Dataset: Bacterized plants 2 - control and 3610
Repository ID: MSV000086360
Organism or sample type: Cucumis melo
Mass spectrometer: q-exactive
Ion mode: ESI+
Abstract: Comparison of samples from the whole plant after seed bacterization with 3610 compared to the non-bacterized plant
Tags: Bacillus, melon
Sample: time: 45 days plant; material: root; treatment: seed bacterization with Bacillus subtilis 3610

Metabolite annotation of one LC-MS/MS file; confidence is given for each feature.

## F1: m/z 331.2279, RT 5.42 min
strong (>30%): 141.0548 [C7H9O3+] 95.0856 [C7H11+] 81.0702 [C6H9+]
medium (5-30%): 109.1014 [C8H13+] 149.1332 [C11H17+] 123.1171 [C9H15+] 275.1652 [C17H23O3+ (C4H8 lost)] 121.1012 [C9H13+] 195.1019 [C11H15O3+] 314.1122 197.1178 [C11H17O3+] 107.0854 [C8H11+] 163.1478 [C12H19+] 119.0857 [C9H11+] 135.1171 [C10H15+] 189.1646 [C14H21+] 145.1014 [C11H13+] 203.1076 [C13H15O2+]
Result: Ion formula C21H31O3+; adduct and structure open. Confidence 1.00.

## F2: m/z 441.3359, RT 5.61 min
strong (>30%): 441.3369 [C29H45O3+ (precursor)] 83.0857 [C6H11+]
medium (5-30%): 301.1797 [C19H25O3+] 315.2326 [C21H31O2+] 423.3260 [C29H43O2+ (H2O lost)] 275.1642 [C17H23O3+] 95.0857 [C7H11+] 81.0701 [C6H9+] 109.1012 [C8H13+] 285.1838 [C19H25O2+] 93.0700 [C7H9+] 97.1012 [C7H13+] 107.0856 [C8H11+] 161.0960 [C11H13O+]
weak (<5%): 145.1005 [C11H13+] 133.1008 [C10H13+] 121.1011 [C9H13+] 123.1169 [C9H15+]
Result: Ion formula C29H45O3+; adduct and structure open. Confidence 0.99.

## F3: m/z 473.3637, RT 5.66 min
strong (>30%): 251.1643 [C15H23O3+] 455.3521 [C30H47O3+ (H2O lost)] 149.1327 [C11H17+]
medium (5-30%): 205.1958 [C15H25+] 195.1021 [C11H15O3+] 121.1011 [C9H13+] 109.1013 [C8H13+] 95.0855 [C7H11+] 123.1170 [C9H15+] 167.1066 [C10H15O2+] 107.0855 [C8H11+] 81.0702 [C6H9+] 135.1165 [C10H15+] 473.3603 [C30H49O4+ (precursor)] 275.1644 93.0699 [C7H9+] 163.1114 [C11H15O+]
weak (<5%): 177.0907 [C11H13O2+]
Result: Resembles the [M+H-H2O]+ spectrum of Asiatic Acid (CC1CCC2(C(=O)O)CCC3(C)C(=CCC4C5(C)CC(O)C(O)C(C)(CO)C5CCC43C)C2C1C, m/z 471.3469); the precursor differs by +H2. (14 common, 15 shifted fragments) Ion formula C30H49O4+. Probably two more hydrogens (a reduced form); the site is not known. The link is tentative.

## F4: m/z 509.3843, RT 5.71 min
strong (>30%): 153.0911 [C9H13O2+] 171.1017 [C9H15O3+] 95.0856 [C7H11+] 107.0856 [C8H11+] 191.1796 [C14H23+] 109.1013 [C8H13+] 125.0962 [C8H13O+] 111.0805 [C7H11O+] 157.0862 [C8H13O3+] 121.1013 [C9H13+] 149.1326 [C11H17+]
medium (5-30%): 209.1902 [C14H25O+] 167.1432 [C11H19O+] 135.1168 [C10H15+] 123.1168 [C9H15+] 97.1013 [C7H13+] 113.0961 [C7H13O+] 265.1799 [C16H25O3+]
Result: Ion formula C30H53O6+; adduct and structure open. Confidence 1.00.

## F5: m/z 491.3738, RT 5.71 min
strong (>30%): 153.0911 [C9H13O2+] 191.1794 [C14H23+] 107.0855 [C8H11+] 171.1016 [C9H15O3+] 109.1013 [C8H13+] 95.0856 [C7H11+] 125.0961 [C8H13O+] 209.1900 [C14H25O+] 113.0960 [C7H13O+] 123.1167 [C9H15+] 121.1011 [C9H13+]
medium (5-30%): 135.1169 [C10H15+] 81.0701 [C6H9+] 99.0805 [C6H11O+] 97.1013 [C7H13+] 167.1430 [C11H19O+] 149.1324 [C11H17+] 265.1794 [C16H25O3+]
Result: Ion formula C30H51O5+; adduct and structure open. Confidence 0.99.

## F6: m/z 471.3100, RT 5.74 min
strong (>30%): 251.1279 [C14H19O4+] 233.1174 [C14H17O3+]
medium (5-30%): 453.2991 [C29H41O4+ (H2O lost)] 203.1799 [C15H23+] 147.1169 [C11H15+] 195.0654 [C10H11O4+] 471.3082 [C29H43O5+ (precursor)] 107.0856 [C8H11+] 149.0596 [C9H9O2+] 109.1013 [C8H13+] 121.1012 [C9H13+] 119.0855 [C9H11+] 95.0855 [C7H11+] 215.1798 [C16H23+] 105.0698 [C8H9+] 93.0700 [C7H9+] 133.1015 [C10H13+]
weak (<5%): 215.1075 [C14H15O2+]
Result: Ion formula C29H43O5+; adduct and structure open. Confidence 1.00.

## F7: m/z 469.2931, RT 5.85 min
strong (>30%): 251.1279 [C14H19O4+] 469.2951 [C29H41O5+ (precursor)] 233.1175 [C14H17O3+]
medium (5-30%): 201.1638 [C15H21+] 145.1013 [C11H13+] 195.0653 [C10H11O4+] 159.1169 [C12H15+] 219.1744 [C15H23O+] 123.1167 [C9H15+] 135.1168 [C10H15+] 167.0699 [C9H11O3+] 119.0856 [C9H11+] 163.1119 [C11H15O+] 249.1489 [C15H21O3+] 95.0858 [C7H11+] 109.1015 [C8H13+] 105.0700 [C8H9+] 149.0598 [C9H9O2+]
Result: Ion formula C29H41O5+; adduct and structure open. Confidence 0.92.

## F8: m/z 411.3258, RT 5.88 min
strong (>30%): 191.1069 [C12H15O2+] 173.0963 [C12H13O+] 411.3243 [C28H43O2+ (precursor)] 393.3156 [C28H41O+ (H2O lost)]
medium (5-30%): 175.1121 [C12H15O+] 215.1443 [C15H19O+] 213.1277 [C15H17O+] 83.0857 [C6H11+] 109.1013 [C8H13+] 95.0856 [C7H11+]
weak (<5%): 81.0701 [C6H9+] 149.1325 267.1740 231.1382 145.1013 135.1171 107.0857 125.1327
Result: Ion formula C28H43O2+; adduct and structure open. Class: Steroids and steroid derivatives. Confidence 1.00.
